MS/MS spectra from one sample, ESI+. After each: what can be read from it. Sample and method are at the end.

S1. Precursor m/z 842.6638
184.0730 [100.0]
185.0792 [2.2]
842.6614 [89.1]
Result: [M+H]+ of PC 40:2, C48H92NO8P (rule-based lipid annotation).

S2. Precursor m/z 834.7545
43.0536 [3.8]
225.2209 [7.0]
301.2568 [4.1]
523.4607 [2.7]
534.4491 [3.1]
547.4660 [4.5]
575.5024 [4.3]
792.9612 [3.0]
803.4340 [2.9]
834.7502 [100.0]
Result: The ion is best explained as C52H100NO6+.

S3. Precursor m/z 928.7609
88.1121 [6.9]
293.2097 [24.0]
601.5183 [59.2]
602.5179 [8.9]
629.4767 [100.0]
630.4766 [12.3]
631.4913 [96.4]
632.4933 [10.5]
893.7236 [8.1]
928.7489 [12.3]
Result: Composition C57H102NO8+; not identified further. Confidence 0.99.

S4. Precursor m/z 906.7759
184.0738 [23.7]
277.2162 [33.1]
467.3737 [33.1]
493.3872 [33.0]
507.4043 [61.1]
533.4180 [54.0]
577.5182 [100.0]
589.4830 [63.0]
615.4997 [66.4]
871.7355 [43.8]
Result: Level 3: C55H100O8 | [M+NH4]+ | TG 52:3;O2 or isomer.

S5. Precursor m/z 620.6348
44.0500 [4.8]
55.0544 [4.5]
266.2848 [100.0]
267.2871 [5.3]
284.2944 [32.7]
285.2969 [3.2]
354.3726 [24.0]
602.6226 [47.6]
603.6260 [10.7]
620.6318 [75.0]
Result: Fragments: 602.6226 C41H80NO+, 266.2848 C18H36N+. Composition C41H82NO2+; not identified further. Confidence 1.00.
Structure candidates for C41H81NO2 [M+H]+, most likely first: CCCCCCCCCCCCCC=CC(O)C(C)NC(=O)CCCCCCCCCCCCCCCCCCCCCC (in silico) (21%); other (79%)

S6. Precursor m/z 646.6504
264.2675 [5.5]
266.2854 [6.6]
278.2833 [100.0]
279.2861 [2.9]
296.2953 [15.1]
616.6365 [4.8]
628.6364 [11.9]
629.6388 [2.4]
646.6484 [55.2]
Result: C43H84NO2+; most likely C43H85NO3 as [M+H-H2O]+. No structure assigned. Class: Sphingolipids. Confidence 0.98.

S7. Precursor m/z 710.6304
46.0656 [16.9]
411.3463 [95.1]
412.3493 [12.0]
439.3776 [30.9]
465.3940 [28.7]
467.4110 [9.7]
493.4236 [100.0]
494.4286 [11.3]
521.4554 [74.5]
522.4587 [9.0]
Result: Fragment formulas: 521.4554 C33H61O4+, 493.4236 C31H57O4+, 465.3940 C29H53O4+, 439.3776 C27H51O4+, 411.3463 C25H47O4+. Composition C43H84NO6+; not identified further. Confidence 1.00.

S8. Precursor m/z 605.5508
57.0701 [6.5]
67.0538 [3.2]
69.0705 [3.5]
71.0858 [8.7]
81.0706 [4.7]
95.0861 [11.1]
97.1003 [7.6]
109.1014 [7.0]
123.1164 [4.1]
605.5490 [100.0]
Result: Fragments: 95.0861 C7H11+, 71.0858 C5H11+. C39H73O4+; most likely C39H74O5 as [M+H-H2O]+. No structure assigned. Confidence 0.92.

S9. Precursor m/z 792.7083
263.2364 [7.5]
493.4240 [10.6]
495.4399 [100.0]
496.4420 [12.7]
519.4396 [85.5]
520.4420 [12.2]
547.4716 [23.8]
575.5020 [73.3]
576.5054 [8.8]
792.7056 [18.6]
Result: Main product ions: 575.5020 C37H67O4+, 547.4716 C35H63O4+, 519.4396 C33H59O4+, 495.4399 C31H59O4+. Lipid: TG 46:2 (C49H90O6, [M+NH4]+).

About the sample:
Sample origin: Homo sapiens
MS platform: 6545 Q-TOF LC/MS
Dose: 40 uL injection
Project: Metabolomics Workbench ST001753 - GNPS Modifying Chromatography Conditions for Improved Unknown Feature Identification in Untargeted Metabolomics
